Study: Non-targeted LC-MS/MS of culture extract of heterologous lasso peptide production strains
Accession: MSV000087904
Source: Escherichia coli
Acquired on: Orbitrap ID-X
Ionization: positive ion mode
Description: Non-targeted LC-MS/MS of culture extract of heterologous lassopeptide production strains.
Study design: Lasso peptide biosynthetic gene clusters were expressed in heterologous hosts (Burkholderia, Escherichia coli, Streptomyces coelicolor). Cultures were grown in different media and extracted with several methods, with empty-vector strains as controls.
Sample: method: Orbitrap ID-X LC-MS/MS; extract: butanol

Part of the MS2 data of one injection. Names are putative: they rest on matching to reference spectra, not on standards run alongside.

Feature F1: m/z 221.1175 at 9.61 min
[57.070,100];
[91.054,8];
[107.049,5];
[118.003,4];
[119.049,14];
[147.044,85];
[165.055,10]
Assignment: The ion is C13H17O3+. Class: Cinnamic acids and derivatives.
Peak formulas, by exact mass: 57.070 = C4H9+ (loss of C9H8O3); 91.054 = C7H7+ (loss of C6H10O3); 107.049 = C7H7O+ (loss of C6H10O2); 119.049 = C8H7O+ (loss of C5H10O2); 147.044 = C9H7O2+ (loss of C4H10O); 165.055 = C9H9O3+ (loss of C4H8)

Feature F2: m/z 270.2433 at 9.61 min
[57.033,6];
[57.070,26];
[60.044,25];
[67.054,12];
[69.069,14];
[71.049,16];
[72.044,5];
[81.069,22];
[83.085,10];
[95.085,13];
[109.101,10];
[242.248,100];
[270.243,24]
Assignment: Likely formula C16H31NO2 ([M+H]+, ion C16H32NO2+).
Peak formulas, by exact mass: 57.033 = C3H5O+; 57.070 = C4H9+; 60.044 = C2H6NO+; 67.054 = C5H7+; 69.069 = C5H9+; 71.049 = C4H7O+ (loss of C12H25NO); 72.044 = C3H6NO+ (loss of C13H26O); 81.069 = C6H9+ (loss of C10H23NO2); 83.085 = C6H11+ (loss of C10H21NO2); 95.085 = C7H11+ (loss of C9H21NO2); 109.101 = C8H13+ (loss of C8H19NO2); 242.248 = C15H32NO+ (loss of CO); 270.243 = C16H32NO2+ (precursor)

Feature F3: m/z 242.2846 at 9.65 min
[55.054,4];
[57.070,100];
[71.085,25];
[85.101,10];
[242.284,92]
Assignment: The ion is C16H36N+. Class: Organonitrogen compounds.
Peak formulas, by exact mass: 55.054 = C4H7+ (loss of C12H29N); 57.070 = C4H9+ (loss of C12H27N); 71.085 = C5H11+ (loss of C11H25N); 85.101 = C6H13+ (loss of C10H23N); 242.284 = C16H36N+ (precursor)

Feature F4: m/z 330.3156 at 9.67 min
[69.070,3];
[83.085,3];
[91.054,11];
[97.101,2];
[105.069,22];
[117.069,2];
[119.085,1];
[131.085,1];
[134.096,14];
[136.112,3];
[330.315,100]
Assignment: The ion is C23H40N+.
Peak formulas, by exact mass: 69.070 = C5H9+; 83.085 = C6H11+; 91.054 = C7H7+; 97.101 = C7H13+; 105.069 = C8H9+; 117.069 = C9H9+; 119.085 = C9H11+; 131.085 = C10H11+ (loss of C13H29N); 134.096 = C9H12N+ (loss of C14H28); 136.112 = C9H14N+ (loss of C14H26); 330.315 = C23H40N+ (precursor)

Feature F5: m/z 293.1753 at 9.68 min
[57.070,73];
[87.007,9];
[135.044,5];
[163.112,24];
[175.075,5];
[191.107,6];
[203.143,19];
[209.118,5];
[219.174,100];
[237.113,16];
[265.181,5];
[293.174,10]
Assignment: Likely formula C17H24O4 ([M+H]+, ion C17H25O4+).
Possible structures for C17H24O4 [M+H]+ (probability): 3-(3,5-ditert-butyl-4-hydroxyphenyl)-2-oxopropanoic acid, CC(C)(C)c1cc(CC(=O)C(=O)O)cc(C(C)(C)C)c1O: 0.48; not listed: 0.52
Peak formulas, by exact mass: 57.070 = C4H9+; 87.007 = C3H3O3+; 135.044 = C8H7O2+ (loss of C9H18O2); 163.112 = C11H15O+ (loss of C6H10O3); 175.075 = C11H11O2+ (loss of C6H14O2); 191.107 = C12H15O2+ (loss of C5H10O2); 203.143 = C14H19O+ (loss of C3H6O3); 209.118 = C12H17O3+ (loss of C5H8O); 219.174 = C15H23O+ (loss of C2H2O3); 237.113 = C13H17O4+ (loss of C4H8); 293.174 = C17H25O4+ (precursor)

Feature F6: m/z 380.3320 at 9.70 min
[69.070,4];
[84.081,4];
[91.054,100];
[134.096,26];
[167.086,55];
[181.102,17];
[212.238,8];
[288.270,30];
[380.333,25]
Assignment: Likely formula C27H42N ([M]+, ion C27H42N+). Class: Benzene and substituted derivatives.
Possible structures for C27H42N [M]+ (probability): dibenzyl-dodecyl-methylazanium, CCCCCCCCCCCC[N+](C)(Cc1ccccc1)Cc1ccccc1: 0.48; not listed: 0.52
Peak formulas, by exact mass: 69.070 = C5H9+; 84.081 = C5H10N+; 91.054 = C7H7+; 134.096 = C9H12N+; 167.086 = C13H11+; 181.102 = C14H13+ (loss of C13H29N); 212.238 = C14H30N+ (loss of C13H12); 380.333 = C27H42N+ (precursor)

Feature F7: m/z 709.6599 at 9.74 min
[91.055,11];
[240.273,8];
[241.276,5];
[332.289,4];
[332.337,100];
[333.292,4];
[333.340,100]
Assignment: Unknown.

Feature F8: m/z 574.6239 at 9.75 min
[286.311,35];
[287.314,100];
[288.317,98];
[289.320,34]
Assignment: No annotation.

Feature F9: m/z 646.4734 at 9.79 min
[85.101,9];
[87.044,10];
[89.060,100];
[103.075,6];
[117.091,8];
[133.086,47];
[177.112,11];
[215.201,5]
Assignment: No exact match. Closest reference: Polidocanol, CCCCCCCCCCCCOCCOCCOCCOCCOCCOCCOCCOCCOCCO ([M+NH4]+ 600.4681), shifted by +46.0055 (+CH2O2). 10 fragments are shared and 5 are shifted. Ion C31H68NO12+, neutral C31H64O12. The scaffold is a hypothesis.
Peak formulas, by exact mass: 85.101 = C6H13+; 87.044 = C4H7O2+; 89.060 = C4H9O2+; 103.075 = C5H11O2+; 117.091 = C6H13O2+; 133.086 = C6H13O3+; 177.112 = C8H17O4+; 215.201 = C13H27O2+

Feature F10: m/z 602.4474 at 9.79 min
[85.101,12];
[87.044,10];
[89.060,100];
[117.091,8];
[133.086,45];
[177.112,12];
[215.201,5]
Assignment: Level 3: related to the [M+NH4]+ ion of Polidocanol, CCCCCCCCCCCCOCCOCCOCCOCCOCCOCCOCCOCCOCCO, with +O -CH2 (+1.9793 Da). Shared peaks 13, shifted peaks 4. That gives C29H60O11 ([M+NH4]+). The formula is firmer than the structure.
Peak formulas, by exact mass: 85.101 = C6H13+; 87.044 = C4H7O2+; 89.060 = C4H9O2+; 117.091 = C6H13O2+; 133.086 = C6H13O3+; 177.112 = C8H17O4+; 215.201 = C13H27O2+

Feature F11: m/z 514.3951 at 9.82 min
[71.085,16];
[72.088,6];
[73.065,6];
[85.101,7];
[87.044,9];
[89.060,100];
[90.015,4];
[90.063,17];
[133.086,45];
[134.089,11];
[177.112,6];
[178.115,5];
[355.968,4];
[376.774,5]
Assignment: Likely formula C25H52O9 ([M+NH4]+, ion C25H56NO9+). Class: Organooxygen compounds.
Possible structures for C25H52O9 [M+NH4]+ (probability): CCCCCCCCCOCCOCCOCCOCCOCCOCCOCCOCCO: 0.46; CC(C)CCCCCCOCCOCCOCCOCCOCCOCCOCCOCCO (in silico): 0.03; not listed: 0.51
Peak formulas, by exact mass: 71.085 = C5H11+; 73.065 = C4H9O+; 85.101 = C6H13+; 87.044 = C4H7O2+; 89.060 = C4H9O2+; 133.086 = C6H13O3+; 177.112 = C8H17O4+

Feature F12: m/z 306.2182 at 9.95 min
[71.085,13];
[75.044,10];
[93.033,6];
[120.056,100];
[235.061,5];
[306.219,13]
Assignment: Likely formula C17H27N3O2 ([M+H]+, ion C17H28N3O2+). Class: Benzotriazoles.
Possible structures for C17H27N3O2 [M+H]+ (probability): CCCCC(CC)COCC(O)Cn1nnc2ccccc21 (in silico): 0.15; not listed: 0.85
Peak formulas, by exact mass: 71.085 = C5H11+; 75.044 = C3H7O2+; 93.033 = C6H5O+; 120.056 = C6H6N3+ (loss of C11H22O2); 306.219 = C17H28N3O2+ (precursor)

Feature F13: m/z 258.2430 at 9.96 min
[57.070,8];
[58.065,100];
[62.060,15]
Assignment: Likely formula C15H31NO2 ([M+H]+, ion C15H32NO2+). Class: Fatty Acyls.
Peak formulas, by exact mass: 57.070 = C4H9+; 58.065 = C3H8N+; 62.060 = C2H8NO+ (loss of C13H24O)

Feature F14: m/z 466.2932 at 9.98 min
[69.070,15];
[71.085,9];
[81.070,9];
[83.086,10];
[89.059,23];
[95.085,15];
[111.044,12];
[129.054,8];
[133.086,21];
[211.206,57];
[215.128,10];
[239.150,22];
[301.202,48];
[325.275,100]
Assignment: Level 3: LPE 17:1 | C22H44NO7P | [M+H]+.
Peak formulas, by exact mass: 69.070 = C5H9+; 71.085 = C5H11+; 81.070 = C6H9+; 83.086 = C6H11+; 89.059 = C4H9O2+; 95.085 = C7H11+; 111.044 = C6H7O2+; 129.054 = C6H9O3+; 133.086 = C6H13O3+; 211.206 = C14H27O+; 215.128 = C11H19O4+

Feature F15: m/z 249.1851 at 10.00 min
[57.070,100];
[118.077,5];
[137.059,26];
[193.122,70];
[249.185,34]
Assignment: The ion is C16H25O2+.
Peak formulas, by exact mass: 57.070 = C4H9+ (loss of C12H16O2); 137.059 = C8H9O2+ (loss of C8H16); 193.122 = C12H17O2+ (loss of C4H8); 249.185 = C16H25O2+ (precursor)

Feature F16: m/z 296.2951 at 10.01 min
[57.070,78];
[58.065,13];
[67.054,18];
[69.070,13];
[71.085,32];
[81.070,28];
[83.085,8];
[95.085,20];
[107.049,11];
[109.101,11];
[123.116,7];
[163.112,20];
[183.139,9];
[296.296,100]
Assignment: The ion is C19H38NO+.
Peak formulas, by exact mass: 57.070 = C4H9+; 58.065 = C3H8N+; 67.054 = C5H7+; 69.070 = C5H9+; 71.085 = C5H11+; 81.070 = C6H9+; 83.085 = C6H11+; 95.085 = C7H11+; 109.101 = C8H13+ (loss of C11H25NO); 123.116 = C9H15+ (loss of C10H23NO); 296.296 = C19H38NO+ (precursor)

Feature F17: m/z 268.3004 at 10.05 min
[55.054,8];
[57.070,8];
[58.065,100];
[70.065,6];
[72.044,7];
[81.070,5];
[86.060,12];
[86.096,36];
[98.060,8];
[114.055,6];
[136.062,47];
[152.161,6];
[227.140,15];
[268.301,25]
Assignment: The ion is C18H38N+.
Peak formulas, by exact mass: 55.054 = C4H7+; 57.070 = C4H9+; 58.065 = C3H8N+; 70.065 = C4H8N+ (loss of C14H30); 81.070 = C6H9+ (loss of C12H29N); 86.096 = C5H12N+ (loss of C13H26); 268.301 = C18H38N+ (precursor)

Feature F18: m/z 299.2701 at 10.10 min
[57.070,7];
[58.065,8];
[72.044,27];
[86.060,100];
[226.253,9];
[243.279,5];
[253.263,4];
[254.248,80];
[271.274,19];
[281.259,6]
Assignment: The ion is C17H35N2O2+.
Peak formulas, by exact mass: 57.070 = C4H9+; 58.065 = C3H8N+; 72.044 = C3H6NO+; 86.060 = C4H8NO+; 226.253 = C15H32N+ (loss of C2H3NO2); 243.279 = C15H35N2+ (loss of C2O2); 253.263 = C16H33N2+ (loss of CH2O2); 254.248 = C16H32NO+ (loss of CH3NO); 271.274 = C16H35N2O+ (loss of CO); 281.259 = C17H33N2O+ (loss of H2O)

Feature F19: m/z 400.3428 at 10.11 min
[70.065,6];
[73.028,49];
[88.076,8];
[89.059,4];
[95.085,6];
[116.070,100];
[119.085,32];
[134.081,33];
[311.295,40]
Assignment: The ion is C23H46NO4+.
Peak formulas, by exact mass: 70.065 = C4H8N+; 73.028 = C3H5O2+; 88.076 = C4H10NO+; 95.085 = C7H11+; 116.070 = C5H10NO2+; 119.085 = C9H11+; 134.081 = C5H12NO3+

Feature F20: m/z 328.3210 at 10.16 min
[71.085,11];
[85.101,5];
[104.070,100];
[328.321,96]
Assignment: The ion is C20H42NO2+.
Possible structures for C20H41NO2 [M+H]+ (probability): carboxymethyl-hexadecyl-dimethylazanium, CCCCCCCCCCCCCCCC[N+](C)(C)CC(=O)[O-]: 0.43; not listed: 0.57
Peak formulas, by exact mass: 71.085 = C5H11+; 85.101 = C6H13+; 104.070 = C4H10NO2+; 328.321 = C20H42NO2+ (precursor)

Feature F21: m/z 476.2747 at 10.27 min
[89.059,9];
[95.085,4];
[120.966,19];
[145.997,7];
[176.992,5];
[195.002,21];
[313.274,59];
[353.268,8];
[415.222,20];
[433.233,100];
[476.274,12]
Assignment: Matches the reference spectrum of LPE 16:0: C21H44NO7P, ion [M+Na]+. Belongs to lysophosphatidylethanolamine.
Peak formulas, by exact mass: 145.997 = C2H6NNaO3P+; 176.992 = C3H7NaO5P+; 195.002 = C3H9NaO6P+; 313.274 = C19H37O3+ (loss of C2H7NNaO4P); 415.222 = C19H37NaO6P+ (loss of C2H7NO); 433.233 = C19H39NaO7P+ (loss of C2H5N); 476.274 = C21H44NNaO7P+ (precursor)

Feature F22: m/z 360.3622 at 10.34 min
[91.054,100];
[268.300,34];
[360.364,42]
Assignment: The ion is C25H46N+. Class: Benzene and substituted derivatives.
Peak formulas, by exact mass: 91.054 = C7H7+; 268.300 = C18H38N+ (loss of C7H8); 360.364 = C25H46N+ (precursor)

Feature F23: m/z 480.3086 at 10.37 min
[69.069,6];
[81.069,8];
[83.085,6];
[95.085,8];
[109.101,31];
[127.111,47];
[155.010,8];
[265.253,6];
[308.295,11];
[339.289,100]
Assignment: [M+H]+ of LPE 18:1, C23H46NO7P (rule-based lipid annotation).
Peak formulas, by exact mass: 69.069 = C5H9+; 81.069 = C6H9+; 83.085 = C6H11+; 95.085 = C7H11+; 109.101 = C8H13+; 127.111 = C8H15O+; 155.010 = C3H8O5P+; 265.253 = C18H33O+; 308.295 = C20H38NO+ (loss of C3H9O6P); 339.289 = C21H39O3+ (loss of C2H8NO4P)

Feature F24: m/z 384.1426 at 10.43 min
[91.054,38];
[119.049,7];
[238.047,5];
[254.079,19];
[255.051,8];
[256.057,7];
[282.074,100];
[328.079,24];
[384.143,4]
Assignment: C19H20F3NO4, [M+H]+, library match (level 2). SMILES CCCCOC(=O)C(C)Oc1ccc(Oc2ccc(C(F)(F)F)cn2)cc1.
Peak formulas, by exact mass: 91.054 = C7H7+; 238.047 = C12H7F3NO+ (loss of C7H14O3); 254.079 = C13H11F3NO+ (loss of C6H10O3); 256.057 = C12H9F3NO2+ (loss of C7H12O2); 282.074 = C14H11F3NO2+ (loss of C5H10O2); 328.079 = C15H13F3NO4+ (loss of C4H8); 384.143 = C19H21F3NO4+ (precursor)

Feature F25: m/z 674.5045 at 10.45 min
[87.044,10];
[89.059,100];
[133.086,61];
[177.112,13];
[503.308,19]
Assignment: Likely formula C33H68O12 ([M+NH4]+, ion C33H72NO12+). Class: Organooxygen compounds.
Possible structures for C33H68O12 [M+NH4]+ (probability): CCCCCCCCCCCOCCOCCOCCOCCOCCOCCOCCOCCOCCOCCOCCO: 0.26; CCCCCCCCCC(C)OCCOCCOCCOCCOCCOCCOCCOCCOCCOCCOCCO (in silico): 0.04; not listed: 0.70
Peak formulas, by exact mass: 87.044 = C4H7O2+; 89.059 = C4H9O2+; 133.086 = C6H13O3+; 177.112 = C8H17O4+

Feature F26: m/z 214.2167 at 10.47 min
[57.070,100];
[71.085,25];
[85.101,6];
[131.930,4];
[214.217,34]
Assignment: The ion is C13H28NO+.
Peak formulas, by exact mass: 57.070 = C4H9+ (loss of C9H19NO); 71.085 = C5H11+ (loss of C8H17NO); 85.101 = C6H13+ (loss of C7H15NO); 214.217 = C13H28NO+ (precursor)

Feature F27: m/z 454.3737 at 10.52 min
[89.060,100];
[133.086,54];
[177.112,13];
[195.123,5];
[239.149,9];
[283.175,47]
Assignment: Likely formula C23H48O7 ([M+NH4]+, ion C23H52NO7+). Class: Organooxygen compounds.
Possible structures for C23H48O7 [M+NH4]+ (probability): CCCCCCCCCCCOCCOCCOCCOCCOCCOCCO: 0.13; CCCCCCCCCC(C)OCCOCCOCCOCCOCCOCCO (in silico): 0.11; CCCCCCC(CCCC)OCCOCCOCCOCCOCCOCCO: 0.03; CCCCCCCCC(CC)OCCOCCOCCOCCOCCOCCO (in silico): 0.03; not listed: 0.70
Peak formulas, by exact mass: 89.060 = C4H9O2+; 133.086 = C6H13O3+; 177.112 = C8H17O4+; 195.123 = C8H19O5+; 239.149 = C10H23O6+; 283.175 = C12H27O7+ (loss of C11H25N)

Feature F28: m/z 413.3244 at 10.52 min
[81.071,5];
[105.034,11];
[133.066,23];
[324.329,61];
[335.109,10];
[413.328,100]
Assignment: Unassigned.

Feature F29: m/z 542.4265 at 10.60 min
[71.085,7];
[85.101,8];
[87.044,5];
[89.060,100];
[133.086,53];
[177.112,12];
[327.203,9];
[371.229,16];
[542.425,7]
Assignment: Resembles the [M+NH4]+ spectrum of Polidocanol (CCCCCCCCCCCCOCCOCCOCCOCCOCCOCCOCCOCCOCCO, m/z 600.4681); the precursor differs by -C3H6O. 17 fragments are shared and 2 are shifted. Likely C27H56O9, observed as [M+NH4]+. The formula is firmer than the structure.
Peak formulas, by exact mass: 71.085 = C5H11+; 85.101 = C6H13+; 87.044 = C4H7O2+; 89.060 = C4H9O2+; 133.086 = C6H13O3+; 177.112 = C8H17O4+; 542.425 = C27H60NO9+ (precursor)

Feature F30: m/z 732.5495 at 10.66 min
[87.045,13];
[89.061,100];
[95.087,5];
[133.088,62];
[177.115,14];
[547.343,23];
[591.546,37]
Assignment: No confident match or formula.
